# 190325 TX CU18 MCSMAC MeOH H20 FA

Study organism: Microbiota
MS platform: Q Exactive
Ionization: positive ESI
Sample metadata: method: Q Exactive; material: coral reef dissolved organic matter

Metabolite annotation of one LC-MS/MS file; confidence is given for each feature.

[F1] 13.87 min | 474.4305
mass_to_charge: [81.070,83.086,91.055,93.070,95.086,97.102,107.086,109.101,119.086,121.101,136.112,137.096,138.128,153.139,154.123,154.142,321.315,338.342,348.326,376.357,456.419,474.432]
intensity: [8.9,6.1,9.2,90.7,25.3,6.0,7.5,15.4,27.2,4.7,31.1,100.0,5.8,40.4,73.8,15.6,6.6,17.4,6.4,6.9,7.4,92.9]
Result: Ion formula probably C31H56NO2+.
Assigned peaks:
  474.432 precursor
  376.357 C25H46NO+
  338.342 C22H44NO+
  154.123 C9H16NO+
  138.128 C9H16N+
  137.096 C9H13O+
  136.112 C9H14N+
  121.101 C9H13+
  119.086 C9H11+
  109.101 C8H13+
  107.086 C8H11+
  97.102 C7H13+
  95.086 C7H11+
  93.070 C7H9+
  91.055 C7H7+
  83.086 C6H11+
  81.070 C6H9+

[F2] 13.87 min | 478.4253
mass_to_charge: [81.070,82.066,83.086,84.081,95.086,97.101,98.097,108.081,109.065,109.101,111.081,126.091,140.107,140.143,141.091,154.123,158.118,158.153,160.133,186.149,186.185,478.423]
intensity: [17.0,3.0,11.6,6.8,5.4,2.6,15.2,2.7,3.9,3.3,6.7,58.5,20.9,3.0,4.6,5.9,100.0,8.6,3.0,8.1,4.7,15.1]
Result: Composition C30H56NO3+; not identified further.
Assigned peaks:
  478.423 precursor
  186.185 C11H24NO+
  186.149 C10H20NO2+
  158.153 C9H20NO+
  158.118 C8H16NO2+
  154.123 C9H16NO+
  141.091 C8H13O2+
  140.107 C8H14NO+
  126.091 C7H12NO+
  111.081 C7H11O+
  98.097 C6H12N+
  95.086 C7H11+
  84.081 C5H10N+
  83.086 C6H11+
  81.070 C6H9+

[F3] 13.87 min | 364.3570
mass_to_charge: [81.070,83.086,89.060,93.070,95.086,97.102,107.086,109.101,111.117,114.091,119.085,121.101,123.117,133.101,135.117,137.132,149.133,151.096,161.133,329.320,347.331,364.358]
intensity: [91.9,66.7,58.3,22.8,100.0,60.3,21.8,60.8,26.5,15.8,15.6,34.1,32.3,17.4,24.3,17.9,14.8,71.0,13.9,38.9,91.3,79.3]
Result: Composition C24H46NO+; not identified further.
Assigned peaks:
  364.358 precursor
  347.331 C24H43O+
  329.320 C24H41+
  161.133 C12H17+
  149.133 C11H17+
  137.132 C10H17+
  135.117 C10H15+
  133.101 C10H13+
  123.117 C9H15+
  121.101 C9H13+
  119.085 C9H11+
  114.091 C6H12NO+
  111.117 C8H15+
  109.101 C8H13+
  107.086 C8H11+
  97.102 C7H13+
  95.086 C7H11+
  93.070 C7H9+
  83.086 C6H11+
  81.070 C6H9+

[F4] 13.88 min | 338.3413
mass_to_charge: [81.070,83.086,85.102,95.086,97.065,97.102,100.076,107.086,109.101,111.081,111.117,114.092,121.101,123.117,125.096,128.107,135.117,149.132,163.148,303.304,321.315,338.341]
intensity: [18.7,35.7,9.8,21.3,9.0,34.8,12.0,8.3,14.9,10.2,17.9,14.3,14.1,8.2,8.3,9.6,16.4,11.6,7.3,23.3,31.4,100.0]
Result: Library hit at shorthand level: FA 22:1 amide | C22H43NO | [M+H]+. The chain is known only by its carbons and double bonds. (fatty acid amide) Co-elutes with F1, which gives this ion as a fragment: possibly formed in the source.
Assigned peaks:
  338.341 precursor
  163.148 C12H19+
  149.132 C11H17+
  135.117 C10H15+
  128.107 C7H14NO+
  125.096 C8H13O+
  123.117 C9H15+
  121.101 C9H13+
  114.092 C6H12NO+
  111.117 C8H15+
  111.081 C7H11O+
  109.101 C8H13+
  107.086 C8H11+
  100.076 C5H10NO+
  97.102 C7H13+
  97.065 C6H9O+
  95.086 C7H11+
  85.102 C6H13+
  83.086 C6H11+
  81.070 C6H9+

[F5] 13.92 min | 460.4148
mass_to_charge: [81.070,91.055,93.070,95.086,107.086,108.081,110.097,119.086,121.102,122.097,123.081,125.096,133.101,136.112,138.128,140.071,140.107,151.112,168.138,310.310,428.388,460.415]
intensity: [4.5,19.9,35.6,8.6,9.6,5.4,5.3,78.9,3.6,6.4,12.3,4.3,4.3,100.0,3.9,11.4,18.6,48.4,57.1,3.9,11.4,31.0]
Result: Composition C30H54NO2+; not identified further.
Assigned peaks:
  460.415 precursor
  168.138 C10H18NO+
  151.112 C10H15O+
  140.107 C8H14NO+
  140.071 C7H10NO2+
  136.112 C9H14N+
  133.101 C10H13+
  125.096 C8H13O+
  123.081 C8H11O+
  122.097 C8H12N+
  119.086 C9H11+
  110.097 C7H12N+
  108.081 C7H10N+
  107.086 C8H11+
  95.086 C7H11+
  93.070 C7H9+
  91.055 C7H7+
  81.070 C6H9+

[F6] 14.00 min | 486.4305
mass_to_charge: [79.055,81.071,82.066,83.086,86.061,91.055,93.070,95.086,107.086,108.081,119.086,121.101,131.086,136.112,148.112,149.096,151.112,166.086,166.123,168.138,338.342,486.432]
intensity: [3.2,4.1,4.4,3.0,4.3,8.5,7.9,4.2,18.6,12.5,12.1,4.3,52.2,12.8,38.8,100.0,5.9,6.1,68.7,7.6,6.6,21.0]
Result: Ion formula probably C32H56NO2+.
Assigned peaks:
  486.432 precursor
  338.342 C22H44NO+
  168.138 C10H18NO+
  166.123 C10H16NO+
  166.086 C9H12NO2+
  151.112 C10H15O+
  149.096 C10H13O+
  148.112 C10H14N+
  136.112 C9H14N+
  131.086 C10H11+
  121.101 C9H13+
  119.086 C9H11+
  108.081 C7H10N+
  107.086 C8H11+
  95.086 C7H11+
  93.070 C7H9+
  91.055 C7H7+
  86.061 C4H8NO+
  82.066 C5H8N+
  81.071 C6H9+

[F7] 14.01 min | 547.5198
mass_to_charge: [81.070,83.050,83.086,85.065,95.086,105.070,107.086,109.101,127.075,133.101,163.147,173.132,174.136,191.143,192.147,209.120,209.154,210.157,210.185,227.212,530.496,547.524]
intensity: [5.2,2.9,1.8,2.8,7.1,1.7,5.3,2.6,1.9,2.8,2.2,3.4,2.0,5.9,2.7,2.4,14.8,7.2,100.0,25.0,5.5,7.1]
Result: Formula only (level 4): ion C35H67N2O2+; adduct uncertain.
Assigned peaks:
  547.524 precursor
  530.496 C35H64NO2+
  227.212 C13H27N2O+
  210.185 C13H24NO+
  209.154 C13H21O2+
  191.143 C13H19O+
  107.086 C8H11+
  95.086 C7H11+
  81.070 C6H9+

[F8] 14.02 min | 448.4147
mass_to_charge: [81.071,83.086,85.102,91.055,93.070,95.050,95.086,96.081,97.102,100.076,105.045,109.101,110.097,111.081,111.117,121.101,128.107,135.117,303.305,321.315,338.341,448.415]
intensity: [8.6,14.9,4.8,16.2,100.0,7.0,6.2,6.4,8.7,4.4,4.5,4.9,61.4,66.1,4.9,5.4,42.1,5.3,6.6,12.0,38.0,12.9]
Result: Composition C29H54NO2+; not identified further.
Assigned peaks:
  448.415 precursor
  338.341 C22H44NO+
  321.315 C22H41O+
  303.305 C22H39+
  135.117 C10H15+
  128.107 C7H14NO+
  121.101 C9H13+
  111.117 C8H15+
  111.081 C7H11O+
  110.097 C7H12N+
  109.101 C8H13+
  100.076 C5H10NO+
  97.102 C7H13+
  96.081 C6H10N+
  95.086 C7H11+
  95.050 C6H7O+
  93.070 C7H9+
  91.055 C7H7+
  85.102 C6H13+
  83.086 C6H11+
  81.071 C6H9+

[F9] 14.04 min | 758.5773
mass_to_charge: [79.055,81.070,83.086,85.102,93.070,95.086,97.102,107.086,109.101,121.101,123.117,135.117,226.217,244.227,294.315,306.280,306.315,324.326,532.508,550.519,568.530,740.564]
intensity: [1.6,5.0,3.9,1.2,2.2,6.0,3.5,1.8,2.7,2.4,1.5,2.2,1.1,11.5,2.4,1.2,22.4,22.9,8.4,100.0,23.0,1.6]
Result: No confident match or formula.

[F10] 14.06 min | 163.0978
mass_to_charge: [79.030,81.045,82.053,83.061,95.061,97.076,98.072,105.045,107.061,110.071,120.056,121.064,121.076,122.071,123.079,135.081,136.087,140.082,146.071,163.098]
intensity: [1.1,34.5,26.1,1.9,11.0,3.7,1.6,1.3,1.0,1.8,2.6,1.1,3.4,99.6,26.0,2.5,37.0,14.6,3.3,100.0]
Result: Composition C8H11N4+; not identified further.
Assigned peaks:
  163.098 precursor
  136.087 C7H10N3+
  123.079 C6H9N3+•
  122.071 C6H8N3+
  95.061 C5H7N2+
  81.045 C4H5N2+

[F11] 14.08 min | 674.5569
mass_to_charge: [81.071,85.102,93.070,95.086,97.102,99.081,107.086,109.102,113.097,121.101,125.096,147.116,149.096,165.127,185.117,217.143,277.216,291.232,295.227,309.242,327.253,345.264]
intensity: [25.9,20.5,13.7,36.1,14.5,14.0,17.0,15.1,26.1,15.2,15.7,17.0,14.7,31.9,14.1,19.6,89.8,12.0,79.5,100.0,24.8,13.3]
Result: Ion C38H76NO8+, likely [M+NH4]+ of C38H72O8; structure open.
Assigned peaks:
  345.264 C19H37O5+
  309.242 C19H33O3+
  295.227 C18H31O3+
  291.232 C19H31O2+
  277.216 C18H29O2+
  185.117 C10H17O3+
  165.127 C11H17O+
  149.096 C10H13O+
  147.116 C11H15+
  125.096 C8H13O+
  121.101 C9H13+
  113.097 C7H13O+
  109.102 C8H13+
  107.086 C8H11+
  99.081 C6H11O+
  97.102 C7H13+
  95.086 C7H11+
  93.070 C7H9+
  85.102 C6H13+
  81.071 C6H9+

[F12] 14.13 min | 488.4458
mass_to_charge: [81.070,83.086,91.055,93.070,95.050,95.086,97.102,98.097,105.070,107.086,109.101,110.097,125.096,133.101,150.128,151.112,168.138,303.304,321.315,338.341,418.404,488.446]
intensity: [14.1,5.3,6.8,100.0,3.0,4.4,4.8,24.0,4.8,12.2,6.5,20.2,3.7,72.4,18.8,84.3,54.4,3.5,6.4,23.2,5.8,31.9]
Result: Composition C32H58NO2+; not identified further.
Assigned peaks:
  488.446 precursor
  168.138 C10H18NO+
  151.112 C10H15O+
  150.128 C10H16N+
  133.101 C10H13+
  110.097 C7H12N+
  109.101 C8H13+
  107.086 C8H11+
  105.070 C8H9+
  98.097 C6H12N+
  97.102 C7H13+
  95.086 C7H11+
  93.070 C7H9+
  91.055 C7H7+
  83.086 C6H11+
  81.070 C6H9+

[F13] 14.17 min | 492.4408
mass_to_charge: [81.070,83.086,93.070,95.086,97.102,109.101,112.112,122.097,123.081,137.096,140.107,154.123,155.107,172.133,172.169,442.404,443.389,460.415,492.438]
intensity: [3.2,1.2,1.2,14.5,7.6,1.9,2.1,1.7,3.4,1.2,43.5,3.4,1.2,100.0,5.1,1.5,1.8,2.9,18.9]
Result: Composition C31H58NO3+; not identified further.
Assigned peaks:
  492.438 precursor
  172.169 C10H22NO+
  172.133 C9H18NO2+
  140.107 C8H14NO+
  97.102 C7H13+
  95.086 C7H11+

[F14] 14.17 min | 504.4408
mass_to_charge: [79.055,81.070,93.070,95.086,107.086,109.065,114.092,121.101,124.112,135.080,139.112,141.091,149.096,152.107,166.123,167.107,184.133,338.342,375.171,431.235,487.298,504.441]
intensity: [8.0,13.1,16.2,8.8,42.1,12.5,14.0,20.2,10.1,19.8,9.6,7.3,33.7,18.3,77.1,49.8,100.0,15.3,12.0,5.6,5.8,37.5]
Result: Composition C32H58NO3+; not identified further.
Assigned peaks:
  504.441 precursor
  338.342 C22H44NO+
  184.133 C10H18NO2+
  167.107 C10H15O2+
  166.123 C10H16NO+
  152.107 C9H14NO+
  149.096 C10H13O+
  141.091 C8H13O2+
  139.112 C9H15O+
  135.080 C9H11O+
  124.112 C8H14N+
  121.101 C9H13+
  114.092 C6H12NO+
  109.065 C7H9O+
  107.086 C8H11+
  95.086 C7H11+
  93.070 C7H9+
  81.070 C6H9+
  79.055 C6H7+

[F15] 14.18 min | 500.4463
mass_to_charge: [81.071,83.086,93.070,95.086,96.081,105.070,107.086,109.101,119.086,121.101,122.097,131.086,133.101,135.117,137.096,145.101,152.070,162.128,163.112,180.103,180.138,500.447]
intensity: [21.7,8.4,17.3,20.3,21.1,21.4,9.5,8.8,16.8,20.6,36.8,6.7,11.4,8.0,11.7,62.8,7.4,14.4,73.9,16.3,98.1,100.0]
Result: Ion formula probably C33H58NO2+.
Assigned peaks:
  500.447 precursor
  180.138 C11H18NO+
  180.103 C10H14NO2+
  163.112 C11H15O+
  162.128 C11H16N+
  152.070 C8H10NO2+
  145.101 C11H13+
  137.096 C9H13O+
  135.117 C10H15+
  133.101 C10H13+
  131.086 C10H11+
  122.097 C8H12N+
  121.101 C9H13+
  119.086 C9H11+
  109.101 C8H13+
  107.086 C8H11+
  105.070 C8H9+
  96.081 C6H10N+
  95.086 C7H11+
  93.070 C7H9+
  83.086 C6H11+
  81.071 C6H9+

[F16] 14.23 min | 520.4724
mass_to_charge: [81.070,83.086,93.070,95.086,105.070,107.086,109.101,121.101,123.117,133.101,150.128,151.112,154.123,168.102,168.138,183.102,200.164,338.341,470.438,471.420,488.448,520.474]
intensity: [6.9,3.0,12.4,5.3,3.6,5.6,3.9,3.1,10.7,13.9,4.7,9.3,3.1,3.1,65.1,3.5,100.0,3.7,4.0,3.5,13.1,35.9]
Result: Ion formula probably C33H62NO3+.
Assigned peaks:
  520.474 precursor
  488.448 C32H58NO2+
  200.164 C11H22NO2+
  168.138 C10H18NO+
  151.112 C10H15O+
  150.128 C10H16N+
  133.101 C10H13+
  123.117 C9H15+
  107.086 C8H11+
  95.086 C7H11+
  93.070 C7H9+
  81.070 C6H9+

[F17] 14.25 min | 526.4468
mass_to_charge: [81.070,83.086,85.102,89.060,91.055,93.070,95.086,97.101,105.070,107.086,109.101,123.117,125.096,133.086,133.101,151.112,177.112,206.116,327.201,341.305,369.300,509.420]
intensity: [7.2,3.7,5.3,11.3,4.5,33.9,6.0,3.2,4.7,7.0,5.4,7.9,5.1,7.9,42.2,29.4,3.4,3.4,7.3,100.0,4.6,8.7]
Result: Ion C31H60NO5+, likely [M+NH4]+ of C31H56O5; structure open.
Assigned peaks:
  509.420 C31H57O5+
  369.300 C22H41O4+
  341.305 C21H41O3+
  151.112 C10H15O+
  133.101 C10H13+
  125.096 C8H13O+
  123.117 C9H15+
  109.101 C8H13+
  107.086 C8H11+
  105.070 C8H9+
  95.086 C7H11+
  93.070 C7H9+
  91.055 C7H7+
  85.102 C6H13+
  81.070 C6H9+

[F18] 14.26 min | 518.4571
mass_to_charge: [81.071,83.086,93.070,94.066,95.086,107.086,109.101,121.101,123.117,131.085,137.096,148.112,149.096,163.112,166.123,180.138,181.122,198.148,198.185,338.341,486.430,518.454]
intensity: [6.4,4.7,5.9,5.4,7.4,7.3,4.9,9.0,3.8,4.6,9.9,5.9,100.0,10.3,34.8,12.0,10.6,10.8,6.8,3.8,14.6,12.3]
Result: Composition C33H60NO3+; not identified further.
Assigned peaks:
  518.454 precursor
  198.185 C12H24NO+
  198.148 C11H20NO2+
  181.122 C11H17O2+
  180.138 C11H18NO+
  166.123 C10H16NO+
  163.112 C11H15O+
  149.096 C10H13O+
  148.112 C10H14N+
  137.096 C9H13O+
  131.085 C10H11+
  121.101 C9H13+
  109.101 C8H13+
  107.086 C8H11+
  95.086 C7H11+
  94.066 C6H8N+
  93.070 C7H9+
  83.086 C6H11+
  81.071 C6H9+

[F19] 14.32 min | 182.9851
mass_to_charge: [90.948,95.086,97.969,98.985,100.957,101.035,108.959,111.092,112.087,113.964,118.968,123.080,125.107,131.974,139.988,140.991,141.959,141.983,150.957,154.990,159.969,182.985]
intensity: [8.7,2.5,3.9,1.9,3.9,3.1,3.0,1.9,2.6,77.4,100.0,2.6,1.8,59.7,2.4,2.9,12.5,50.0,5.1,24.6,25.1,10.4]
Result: No annotation.

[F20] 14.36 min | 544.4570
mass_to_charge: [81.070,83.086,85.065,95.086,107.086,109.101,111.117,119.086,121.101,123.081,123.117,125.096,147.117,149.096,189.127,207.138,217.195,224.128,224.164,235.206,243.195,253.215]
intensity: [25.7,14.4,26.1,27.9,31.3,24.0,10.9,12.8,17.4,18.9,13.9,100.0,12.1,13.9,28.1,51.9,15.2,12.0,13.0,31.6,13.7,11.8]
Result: Ion C31H62NO6+, likely [M+NH4]+ of C31H58O6; structure open.
Assigned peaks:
  243.195 C14H27O3+
  235.206 C16H27O+
  224.164 C13H22NO2+
  224.128 C12H18NO3+
  217.195 C16H25+
  207.138 C13H19O2+
  189.127 C13H17O+
  149.096 C10H13O+
  147.117 C11H15+
  125.096 C8H13O+
  123.117 C9H15+
  123.081 C8H11O+
  121.101 C9H13+
  119.086 C9H11+
  111.117 C8H15+
  109.101 C8H13+
  107.086 C8H11+
  95.086 C7H11+
  85.065 C5H9O+
  83.086 C6H11+
  81.070 C6H9+

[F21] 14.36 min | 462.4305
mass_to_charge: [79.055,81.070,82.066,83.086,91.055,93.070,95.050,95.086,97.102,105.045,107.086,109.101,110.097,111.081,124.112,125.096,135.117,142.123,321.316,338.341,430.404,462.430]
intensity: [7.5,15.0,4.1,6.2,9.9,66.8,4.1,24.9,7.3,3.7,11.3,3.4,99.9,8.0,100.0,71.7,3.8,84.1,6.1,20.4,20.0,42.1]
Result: Composition C30H56NO2+; not identified further.
Assigned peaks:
  462.430 precursor
  321.316 C22H41O+
  142.123 C8H16NO+
  125.096 C8H13O+
  124.112 C8H14N+
  111.081 C7H11O+
  110.097 C7H12N+
  107.086 C8H11+
  97.102 C7H13+
  95.086 C7H11+
  95.050 C6H7O+
  93.070 C7H9+
  91.055 C7H7+
  83.086 C6H11+
  82.066 C5H8N+
  81.070 C6H9+
  79.055 C6H7+

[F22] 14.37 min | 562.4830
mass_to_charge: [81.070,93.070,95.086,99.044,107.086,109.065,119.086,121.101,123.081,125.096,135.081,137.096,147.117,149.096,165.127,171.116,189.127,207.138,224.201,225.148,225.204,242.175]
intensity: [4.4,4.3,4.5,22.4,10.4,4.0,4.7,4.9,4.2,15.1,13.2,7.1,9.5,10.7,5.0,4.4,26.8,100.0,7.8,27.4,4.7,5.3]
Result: Ion formula probably C35H64NO4+.
Assigned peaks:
  242.175 C13H24NO3+
  225.148 C13H21O3+
  224.201 C14H26NO+
  207.138 C13H19O2+
  189.127 C13H17O+
  171.116 C13H15+
  149.096 C10H13O+
  147.117 C11H15+
  137.096 C9H13O+
  135.081 C9H11O+
  125.096 C8H13O+
  123.081 C8H11O+
  121.101 C9H13+
  119.086 C9H11+
  109.065 C7H9O+
  107.086 C8H11+
  99.044 C5H7O2+
  95.086 C7H11+
  93.070 C7H9+
  81.070 C6H9+

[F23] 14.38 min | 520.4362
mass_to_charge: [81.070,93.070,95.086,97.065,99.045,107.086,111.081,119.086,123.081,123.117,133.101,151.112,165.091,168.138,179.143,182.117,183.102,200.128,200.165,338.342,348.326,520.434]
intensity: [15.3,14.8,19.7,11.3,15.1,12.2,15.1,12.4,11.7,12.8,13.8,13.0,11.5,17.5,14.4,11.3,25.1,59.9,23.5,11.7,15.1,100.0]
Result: Not annotated.

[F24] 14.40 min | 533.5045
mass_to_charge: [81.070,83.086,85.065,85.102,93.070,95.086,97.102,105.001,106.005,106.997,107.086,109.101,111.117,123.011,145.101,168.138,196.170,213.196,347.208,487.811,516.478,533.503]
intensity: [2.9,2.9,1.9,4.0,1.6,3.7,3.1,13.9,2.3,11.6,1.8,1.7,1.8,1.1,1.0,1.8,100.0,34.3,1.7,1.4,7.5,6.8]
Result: Ion formula probably C34H65N2O2+. Another ion of the same compound would help confirm this.
Assigned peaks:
  533.503 precursor
  516.478 C34H62NO2+
  213.196 C12H25N2O+
  196.170 C12H22NO+

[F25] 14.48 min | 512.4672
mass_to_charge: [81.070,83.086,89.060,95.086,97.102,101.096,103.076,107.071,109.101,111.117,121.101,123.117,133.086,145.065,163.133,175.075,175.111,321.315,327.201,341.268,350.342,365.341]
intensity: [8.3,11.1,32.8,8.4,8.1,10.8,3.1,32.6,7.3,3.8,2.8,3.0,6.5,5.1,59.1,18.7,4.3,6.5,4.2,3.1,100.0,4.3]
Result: Ion formula probably C31H62NO4+.
Assigned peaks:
  365.341 C24H45O2+
  350.342 C23H44NO+
  175.111 C12H15O+
  163.133 C8H19O3+
  145.065 C10H9O+
  109.101 C8H13+
  107.071 C4H11O3+
  101.096 C6H13O+
  97.102 C7H13+
  95.086 C7H11+
  83.086 C6H11+
  81.070 C6H9+
